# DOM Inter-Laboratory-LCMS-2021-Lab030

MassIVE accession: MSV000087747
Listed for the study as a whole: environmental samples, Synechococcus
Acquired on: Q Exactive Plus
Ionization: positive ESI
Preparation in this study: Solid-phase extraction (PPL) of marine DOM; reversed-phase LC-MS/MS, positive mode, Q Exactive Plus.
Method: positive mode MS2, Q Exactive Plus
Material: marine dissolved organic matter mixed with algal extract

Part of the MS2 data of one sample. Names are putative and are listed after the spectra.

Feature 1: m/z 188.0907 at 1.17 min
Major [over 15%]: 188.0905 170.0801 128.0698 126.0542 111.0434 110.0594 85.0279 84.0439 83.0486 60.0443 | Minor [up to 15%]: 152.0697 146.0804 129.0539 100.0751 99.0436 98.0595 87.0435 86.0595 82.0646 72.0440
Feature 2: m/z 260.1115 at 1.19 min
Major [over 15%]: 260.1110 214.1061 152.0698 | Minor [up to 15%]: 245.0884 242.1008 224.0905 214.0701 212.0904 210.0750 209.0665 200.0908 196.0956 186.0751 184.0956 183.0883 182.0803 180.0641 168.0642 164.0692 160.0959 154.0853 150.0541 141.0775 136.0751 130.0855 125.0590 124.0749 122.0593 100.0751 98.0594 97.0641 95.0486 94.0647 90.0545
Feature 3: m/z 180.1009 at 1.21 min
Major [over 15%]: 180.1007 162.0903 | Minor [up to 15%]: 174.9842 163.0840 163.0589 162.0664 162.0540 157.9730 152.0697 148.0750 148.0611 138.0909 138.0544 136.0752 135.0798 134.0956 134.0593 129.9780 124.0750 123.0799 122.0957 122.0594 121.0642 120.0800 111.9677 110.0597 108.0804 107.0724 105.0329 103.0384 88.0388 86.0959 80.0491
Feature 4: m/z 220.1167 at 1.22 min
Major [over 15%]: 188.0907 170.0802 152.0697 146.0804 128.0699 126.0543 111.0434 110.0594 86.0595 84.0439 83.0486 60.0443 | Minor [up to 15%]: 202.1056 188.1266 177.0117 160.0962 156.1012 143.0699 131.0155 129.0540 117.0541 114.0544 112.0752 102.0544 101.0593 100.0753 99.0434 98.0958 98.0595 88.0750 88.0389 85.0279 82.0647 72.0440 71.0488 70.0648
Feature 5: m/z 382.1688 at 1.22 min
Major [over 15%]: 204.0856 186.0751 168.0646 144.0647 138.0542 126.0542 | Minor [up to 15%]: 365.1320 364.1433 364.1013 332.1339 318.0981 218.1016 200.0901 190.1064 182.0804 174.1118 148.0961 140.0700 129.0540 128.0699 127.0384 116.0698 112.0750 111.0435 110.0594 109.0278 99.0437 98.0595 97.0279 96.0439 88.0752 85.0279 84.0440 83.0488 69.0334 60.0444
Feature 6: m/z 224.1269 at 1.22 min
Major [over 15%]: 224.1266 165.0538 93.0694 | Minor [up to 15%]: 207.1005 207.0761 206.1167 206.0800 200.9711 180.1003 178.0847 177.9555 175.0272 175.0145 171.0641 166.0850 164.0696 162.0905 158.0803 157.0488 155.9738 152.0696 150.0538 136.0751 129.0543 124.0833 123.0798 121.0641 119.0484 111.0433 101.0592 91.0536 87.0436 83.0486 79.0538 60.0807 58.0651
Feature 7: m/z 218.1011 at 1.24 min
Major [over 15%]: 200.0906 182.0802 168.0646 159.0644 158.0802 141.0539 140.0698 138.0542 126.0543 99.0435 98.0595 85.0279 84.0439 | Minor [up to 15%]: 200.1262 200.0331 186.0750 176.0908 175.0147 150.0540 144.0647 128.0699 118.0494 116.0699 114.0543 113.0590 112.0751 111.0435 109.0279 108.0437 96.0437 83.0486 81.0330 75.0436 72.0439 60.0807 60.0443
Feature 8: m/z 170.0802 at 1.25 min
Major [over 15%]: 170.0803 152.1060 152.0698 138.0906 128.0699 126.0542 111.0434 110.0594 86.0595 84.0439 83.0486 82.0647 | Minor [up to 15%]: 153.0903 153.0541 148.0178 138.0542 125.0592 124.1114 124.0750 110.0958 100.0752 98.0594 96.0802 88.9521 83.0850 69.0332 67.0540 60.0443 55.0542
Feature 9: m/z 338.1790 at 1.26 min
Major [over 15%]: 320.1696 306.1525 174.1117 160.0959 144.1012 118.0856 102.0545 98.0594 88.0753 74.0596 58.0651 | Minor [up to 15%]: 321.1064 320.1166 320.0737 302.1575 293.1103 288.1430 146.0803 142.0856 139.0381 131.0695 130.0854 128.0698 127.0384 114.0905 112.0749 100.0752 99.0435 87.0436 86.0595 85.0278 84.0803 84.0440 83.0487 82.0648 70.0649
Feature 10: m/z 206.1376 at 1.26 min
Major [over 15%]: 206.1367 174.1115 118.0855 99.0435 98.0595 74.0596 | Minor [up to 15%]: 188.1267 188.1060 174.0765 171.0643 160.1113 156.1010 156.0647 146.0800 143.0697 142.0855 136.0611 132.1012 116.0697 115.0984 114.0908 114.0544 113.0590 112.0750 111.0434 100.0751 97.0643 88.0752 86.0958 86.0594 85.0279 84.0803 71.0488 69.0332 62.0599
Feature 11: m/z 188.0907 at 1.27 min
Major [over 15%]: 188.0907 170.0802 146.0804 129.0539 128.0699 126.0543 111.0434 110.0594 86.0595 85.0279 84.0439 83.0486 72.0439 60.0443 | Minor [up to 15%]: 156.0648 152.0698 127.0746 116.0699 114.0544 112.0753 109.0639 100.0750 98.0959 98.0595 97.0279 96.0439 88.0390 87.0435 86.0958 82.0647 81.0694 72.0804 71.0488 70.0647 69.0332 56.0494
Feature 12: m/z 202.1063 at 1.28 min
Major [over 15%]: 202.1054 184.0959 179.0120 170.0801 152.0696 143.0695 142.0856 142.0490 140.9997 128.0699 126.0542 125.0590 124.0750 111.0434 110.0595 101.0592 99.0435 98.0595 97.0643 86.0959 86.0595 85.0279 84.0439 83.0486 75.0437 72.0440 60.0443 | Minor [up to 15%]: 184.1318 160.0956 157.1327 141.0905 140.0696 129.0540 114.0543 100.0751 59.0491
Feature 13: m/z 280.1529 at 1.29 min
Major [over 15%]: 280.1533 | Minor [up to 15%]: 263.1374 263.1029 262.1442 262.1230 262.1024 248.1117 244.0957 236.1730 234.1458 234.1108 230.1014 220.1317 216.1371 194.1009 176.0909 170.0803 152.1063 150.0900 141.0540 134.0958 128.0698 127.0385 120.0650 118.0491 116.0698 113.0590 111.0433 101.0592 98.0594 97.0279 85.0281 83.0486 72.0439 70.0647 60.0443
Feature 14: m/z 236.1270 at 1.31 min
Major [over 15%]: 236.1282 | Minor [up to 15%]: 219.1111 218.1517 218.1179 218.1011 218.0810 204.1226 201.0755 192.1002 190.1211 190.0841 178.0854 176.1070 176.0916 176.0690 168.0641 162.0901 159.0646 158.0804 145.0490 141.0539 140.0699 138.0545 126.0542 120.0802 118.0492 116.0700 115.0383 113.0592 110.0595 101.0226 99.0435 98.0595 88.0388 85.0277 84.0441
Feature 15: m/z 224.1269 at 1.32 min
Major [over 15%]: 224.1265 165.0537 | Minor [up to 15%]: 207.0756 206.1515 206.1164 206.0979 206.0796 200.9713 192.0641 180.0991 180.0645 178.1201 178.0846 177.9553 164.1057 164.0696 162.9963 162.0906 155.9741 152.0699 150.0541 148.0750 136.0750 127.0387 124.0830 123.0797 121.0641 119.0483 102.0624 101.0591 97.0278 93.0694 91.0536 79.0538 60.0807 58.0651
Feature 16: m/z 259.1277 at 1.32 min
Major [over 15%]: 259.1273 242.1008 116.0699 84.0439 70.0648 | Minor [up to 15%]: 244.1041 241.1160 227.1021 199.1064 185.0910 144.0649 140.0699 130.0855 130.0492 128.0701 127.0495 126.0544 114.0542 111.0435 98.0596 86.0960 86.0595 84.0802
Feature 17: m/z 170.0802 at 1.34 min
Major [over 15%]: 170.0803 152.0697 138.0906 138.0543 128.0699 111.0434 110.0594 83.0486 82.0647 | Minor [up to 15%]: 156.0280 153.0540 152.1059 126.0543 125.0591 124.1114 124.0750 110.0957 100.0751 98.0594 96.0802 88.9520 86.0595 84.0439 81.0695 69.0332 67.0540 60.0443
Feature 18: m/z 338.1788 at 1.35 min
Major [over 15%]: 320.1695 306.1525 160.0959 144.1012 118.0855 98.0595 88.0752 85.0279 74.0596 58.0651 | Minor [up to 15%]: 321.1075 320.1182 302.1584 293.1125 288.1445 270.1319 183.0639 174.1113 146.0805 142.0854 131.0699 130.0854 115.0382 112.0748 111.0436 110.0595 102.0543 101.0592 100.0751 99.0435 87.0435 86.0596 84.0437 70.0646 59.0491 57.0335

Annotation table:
1 (188.0907): Main product ions: 128.0698 C6H10NO2+, 126.0542 C6H8NO2+, 111.0434 C6H7O2+, 84.0439 C4H6NO+. The ion is C8H14NO4+. Class: Organooxygen compounds. Possibly formed in the source.
2 (260.1115): Fragments: 214.1061 C10H16NO4+, 182.0803 C9H12NO3+, 152.0698 C8H10NO2+. C11H18NO6+; most likely C11H17NO6 as [M+H]+. No structure assigned. Class: Carboxylic acids and derivatives.
3 (180.1009): C10H14NO2+; most likely C10H13NO2 as [M+H]+. No structure assigned.
Ranked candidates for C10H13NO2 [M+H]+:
fusaric acid, CCCCc1ccc(C(=O)O)nc1: 7%
CC(O)=C1CC(=O)C2=C1CCCN2: 6%
other: 87%
4 (220.1167): Main product ions: 170.0802 C8H12NO3+, 128.0699 C6H10NO2+. C9H18NO5+; most likely C9H17NO5 as [M+H]+. No structure assigned. Class: Organooxygen compounds.
5 (382.1688): C15H28NO10+; most likely C15H27NO10 as [M+H]+. No structure assigned. Class: Organooxygen compounds.
6 (224.1269): Fragment formulas: 165.0538 C9H9O3+, 93.0694 C7H9+. The ion is C12H18NO3+.
7 (218.1011): The ion is C9H16NO5+.
8 (170.0802): The ion is C8H12NO3+. Possibly formed in the source.
9 (338.1790): C14H28NO8+; most likely C14H27NO8 as [M+H]+. No structure assigned.
10 (206.1376): The ion is C9H20NO4+.
11 (188.0907): The ion is C8H14NO4+. Class: Organooxygen compounds. Possibly formed in the source.
12 (202.1063): Fragment formulas: 99.0435 C5H7O2+, 84.0439 C4H6NO+, 83.0486 C5H7O+, 75.0437 C3H7O2+. The ion is C9H16NO4+.
13 (280.1529): Main product ions: 234.1108 C13H16NO3+, 176.0909 C7H14NO4+, 150.0900 C9H12NO+, 134.0958 C9H12N+, 118.0491 C4H8NO3+, 111.0433 C6H7O2+. The ion is C15H22NO4+.
14 (236.1270): The ion is C13H18NO3+.
15 (224.1269): Fragment formulas: 180.0645 C9H10NO3+, 165.0537 C9H9O3+, 121.0641 C8H9O+, 93.0694 C7H9+. The ion is C12H18NO3+.
16 (259.1277): C11H19N2O5+; most likely C11H18N2O5 as [M+H]+. No structure assigned. Class: Carboxylic acids and derivatives.
17 (170.0802): The ion is C8H12NO3+.
18 (338.1788): The ion is C14H28NO8+.
